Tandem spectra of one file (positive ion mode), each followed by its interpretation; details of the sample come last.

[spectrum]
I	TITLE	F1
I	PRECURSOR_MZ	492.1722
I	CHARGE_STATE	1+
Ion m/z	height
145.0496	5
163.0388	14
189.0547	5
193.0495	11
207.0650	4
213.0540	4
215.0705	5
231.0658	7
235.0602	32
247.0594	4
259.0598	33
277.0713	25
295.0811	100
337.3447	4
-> Ion C20H30NO13+, likely [M+NH4]+ of C20H26O13; structure open. Estimated probability 0.98. Retention time: 117 s.
Peak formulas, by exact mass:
295.0811 C14H15O7+
259.0598 C14H11O5+
247.0594 C13H11O5+
235.0602 C12H11O5+
231.0658 C13H11O4+
215.0705 C13H11O3+
213.0540 C13H9O3+
207.0650 C11H11O4+
193.0495 C10H9O4+
189.0547 C11H9O3+
163.0388 C9H7O3+
145.0496 C6H9O4+

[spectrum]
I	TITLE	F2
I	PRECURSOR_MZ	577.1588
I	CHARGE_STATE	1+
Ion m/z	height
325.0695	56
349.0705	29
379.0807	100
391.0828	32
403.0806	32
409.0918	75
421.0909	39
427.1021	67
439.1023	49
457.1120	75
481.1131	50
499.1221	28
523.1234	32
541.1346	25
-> Composition C27H29O14+; not identified further. Estimated probability 1.00. Retention time: 229 s.
Peak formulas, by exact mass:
541.1346 C27H25O12+ (2 H2O lost)
523.1234 C27H23O11+ (3 H2O lost)
499.1221 C25H23O11+ (C2H6O3 lost)
481.1131 C25H21O10+ (C2H8O4 lost)
457.1120 C23H21O10+
439.1023 C23H19O9+
427.1021 C22H19O9+
409.0918 C22H17O8+
379.0807 C21H15O7+
349.0705 C20H13O6+
325.0695 C18H13O6+
Candidates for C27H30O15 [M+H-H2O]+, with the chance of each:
Vicenin 2, O=c1cc(-c2ccc(O)cc2)oc2c(C3OC(CO)C(O)C(O)C3O)c(O)c(C3OC(CO)C(O)C(O)C3O)c(O)c12, p=20%
O=c1c(-c2ccc(O)cc2)coc2c(C3OC(CO)C(O)C(O)C3O)c(O)c(C3OC(CO)C(O)C(O)C3O)c(O)c12, p=6%
not listed, p=74%

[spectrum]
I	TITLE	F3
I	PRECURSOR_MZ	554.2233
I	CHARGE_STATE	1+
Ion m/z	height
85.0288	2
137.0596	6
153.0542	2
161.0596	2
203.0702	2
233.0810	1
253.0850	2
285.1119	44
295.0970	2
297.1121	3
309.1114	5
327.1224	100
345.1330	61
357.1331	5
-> Ion C26H36NO12+, likely [M+NH4]+ of C26H32O12; structure open. Class: 2-arylbenzofuran flavonoids. Estimated probability 1.00. Retention time: 269 s.
Peak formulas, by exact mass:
357.1331 C20H21O6+
345.1330 C19H21O6+
327.1224 C19H19O5+
285.1119 C17H17O4+
137.0596 C8H9O2+

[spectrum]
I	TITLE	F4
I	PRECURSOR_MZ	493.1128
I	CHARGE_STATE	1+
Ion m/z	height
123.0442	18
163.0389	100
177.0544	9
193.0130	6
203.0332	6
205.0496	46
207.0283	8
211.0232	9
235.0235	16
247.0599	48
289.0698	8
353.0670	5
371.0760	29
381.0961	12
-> Ion C26H21O10+, likely [M+H]+ of C26H20O10; structure open. Estimated probability 0.98. Retention time: 267 s.
Peak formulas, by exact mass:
381.0961 C21H17O7+
371.0760 C19H15O8+
353.0670 C19H13O7+
289.0698 C15H13O6+
247.0599 C13H11O5+
235.0235 C11H7O6+
211.0232 C9H7O6+
207.0283 C10H7O5+
205.0496 C11H9O4+
203.0332 C11H7O4+
193.0130 C9H5O5+
177.0544 C10H9O3+
163.0389 C9H7O3+
123.0442 C7H7O2+
Candidates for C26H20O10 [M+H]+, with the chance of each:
O=c1oc(C=Cc2ccc(O)c(O)c2)cc2c1C(C1C=C(O)C=C(O)O1)C(c1ccc(O)c(O)c1)O2, p=10%
not listed, p=90%

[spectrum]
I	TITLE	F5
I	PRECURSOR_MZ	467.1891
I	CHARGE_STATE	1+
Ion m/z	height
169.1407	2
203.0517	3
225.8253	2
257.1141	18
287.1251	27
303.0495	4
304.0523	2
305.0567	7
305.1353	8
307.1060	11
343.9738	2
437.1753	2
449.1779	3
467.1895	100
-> Composition C21H32NaO10+; not identified further. Estimated probability 0.94. Retention time: 244 s.
Peak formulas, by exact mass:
467.1895 C21H32NaO10+ precursor
449.1779 C21H30NaO9+ (H2O lost)
305.1353 C15H22NaO5+
287.1251 C15H20NaO4+
257.1141 C14H18NaO3+
203.0517 C6H12NaO6+

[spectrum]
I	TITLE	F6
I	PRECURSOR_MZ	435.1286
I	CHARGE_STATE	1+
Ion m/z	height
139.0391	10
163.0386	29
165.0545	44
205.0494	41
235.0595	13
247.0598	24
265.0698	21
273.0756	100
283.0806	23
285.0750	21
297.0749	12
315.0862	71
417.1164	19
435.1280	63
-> Composition C21H23O10+; not identified further. Estimated probability 1.00. Retention time: 225 s.
Peak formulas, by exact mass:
435.1280 C21H23O10+ precursor
417.1164 C21H21O9+ (H2O lost)
315.0862 C17H15O6+
297.0749 C17H13O5+
285.0750 C16H13O5+
283.0806 C13H15O7+
273.0756 C15H13O5+
265.0698 C13H13O6+
247.0598 C13H11O5+
235.0595 C12H11O5+
205.0494 C11H9O4+
165.0545 C9H9O3+
163.0386 C9H7O3+
139.0391 C7H7O3+

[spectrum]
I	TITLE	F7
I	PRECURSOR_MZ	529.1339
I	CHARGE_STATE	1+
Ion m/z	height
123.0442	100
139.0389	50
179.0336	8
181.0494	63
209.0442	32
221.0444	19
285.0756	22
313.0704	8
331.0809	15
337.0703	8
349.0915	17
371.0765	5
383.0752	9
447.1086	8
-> Composition C26H25O12+; not identified further. Estimated probability 0.99. Retention time: 230 s.
Peak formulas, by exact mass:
447.1086 C25H19O8+ (CH6O4 lost)
383.0752 C20H15O8+
371.0765 C19H15O8+
349.0915 C17H17O8+
337.0703 C19H13O6+
331.0809 C17H15O7+
313.0704 C17H13O6+
285.0756 C16H13O5+
221.0444 C11H9O5+
209.0442 C10H9O5+
181.0494 C9H9O4+
179.0336 C9H7O4+
139.0389 C7H7O3+
123.0442 C7H7O2+

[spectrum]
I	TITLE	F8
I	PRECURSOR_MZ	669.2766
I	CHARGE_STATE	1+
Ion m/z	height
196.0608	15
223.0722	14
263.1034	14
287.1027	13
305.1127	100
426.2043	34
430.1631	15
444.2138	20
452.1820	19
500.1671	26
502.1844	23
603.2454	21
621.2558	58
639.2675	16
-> Level 4: C36H39F3N2O7 | [M+H]+. Retention time: 269 s.
Peak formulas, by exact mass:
639.2675 C35H38F3N2O6+ (CH2O lost)
621.2558 C35H36F3N2O5+ (CH4O2 lost)
603.2454 C35H34F3N2O4+ (CH6O3 lost)
500.1671 C27H25F3NO5+
452.1820 C27H25F3NO2+

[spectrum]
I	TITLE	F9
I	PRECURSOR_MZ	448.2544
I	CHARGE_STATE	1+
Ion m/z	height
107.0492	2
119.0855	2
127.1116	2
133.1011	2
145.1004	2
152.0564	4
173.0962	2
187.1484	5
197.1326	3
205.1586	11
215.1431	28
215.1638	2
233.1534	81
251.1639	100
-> Ion C21H38NO9+, likely [M+NH4]+ of C21H34O9; structure open. Estimated probability 0.96. Retention time: 244 s.
Peak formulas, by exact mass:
251.1639 C15H23O3+
233.1534 C15H21O2+
215.1431 C15H19O+
205.1586 C14H21O+
187.1484 C14H19+

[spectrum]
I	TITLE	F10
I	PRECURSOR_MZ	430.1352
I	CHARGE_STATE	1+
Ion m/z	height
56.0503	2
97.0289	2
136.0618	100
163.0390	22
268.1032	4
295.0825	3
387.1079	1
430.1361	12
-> Ion C19H20N5O7+, likely [M+H]+ of C19H19N5O7; structure open. Estimated probability 1.00. Retention time: 218 s.
Peak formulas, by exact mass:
430.1361 C19H20N5O7+ precursor
268.1032 C10H14N5O4+
163.0390 C9H7O3+
136.0618 C5H6N5+
Candidates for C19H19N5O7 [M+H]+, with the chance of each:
Nc1ncnc2c1ncn2C1OC(COC(=O)C=Cc2ccc(O)c(O)c2)C(O)C1O (in silico), p=23%
not listed, p=77%

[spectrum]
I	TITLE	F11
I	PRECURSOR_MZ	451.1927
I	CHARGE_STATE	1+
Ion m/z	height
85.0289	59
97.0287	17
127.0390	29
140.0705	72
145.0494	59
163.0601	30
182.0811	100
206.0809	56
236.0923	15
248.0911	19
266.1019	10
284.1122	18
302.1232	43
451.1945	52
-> Ion C18H31N2O11+, likely [M+NH4]+ of C18H27NO11; structure open. Estimated probability 0.96. Retention time: 226 s.
Peak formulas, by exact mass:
451.1945 C18H31N2O11+ precursor
302.1232 C13H20NO7+
284.1122 C13H18NO6+
248.0911 C13H14NO4+
236.0923 C12H14NO4+
206.0809 C11H12NO3+
182.0811 C9H12NO3+
163.0601 C6H11O5+
145.0494 C6H9O4+
140.0705 C7H10NO2+
127.0390 C6H7O3+
97.0287 C5H5O2+
85.0289 C4H5O2+

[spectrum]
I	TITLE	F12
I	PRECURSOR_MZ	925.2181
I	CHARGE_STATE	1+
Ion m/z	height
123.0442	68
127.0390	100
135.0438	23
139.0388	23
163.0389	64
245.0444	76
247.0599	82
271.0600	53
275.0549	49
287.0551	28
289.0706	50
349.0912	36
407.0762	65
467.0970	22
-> Ion C47H41O20+, likely [M+H]+ of C47H40O20; structure open. Class: Flavonoids. Estimated probability 0.92. Retention time: 232 s.
Peak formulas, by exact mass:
467.0970 C24H19O10+
407.0762 C22H15O8+
349.0912 C17H17O8+
289.0706 C15H13O6+
287.0551 C15H11O6+
275.0549 C14H11O6+
271.0600 C15H11O5+
247.0599 C13H11O5+
245.0444 C13H9O5+
163.0389 C9H7O3+
139.0388 C7H7O3+
135.0438 C8H7O2+
127.0390 C6H7O3+
123.0442 C7H7O2+
Candidates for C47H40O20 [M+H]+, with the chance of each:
O=C(O)CC1c2c(O)cc(O)c(C3c4c(O)cc(O)c(C5c6c(O)cc(O)cc6OC(c6ccc(O)c(O)c6)C5O)c4OC(c4ccc(O)c(O)c4)C3O)c2OC(c2ccc(O)c(O)c2)C1O (in silico), p=10%
not listed, p=90%

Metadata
Organism: Neoblechnum brasiliense
Instrument: Orbitrap Fusion
Study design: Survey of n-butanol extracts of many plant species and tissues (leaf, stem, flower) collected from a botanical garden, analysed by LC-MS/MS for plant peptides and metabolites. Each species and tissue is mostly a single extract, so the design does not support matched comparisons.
Setting: botanical garden, adult live plants
Material: leaf
Study: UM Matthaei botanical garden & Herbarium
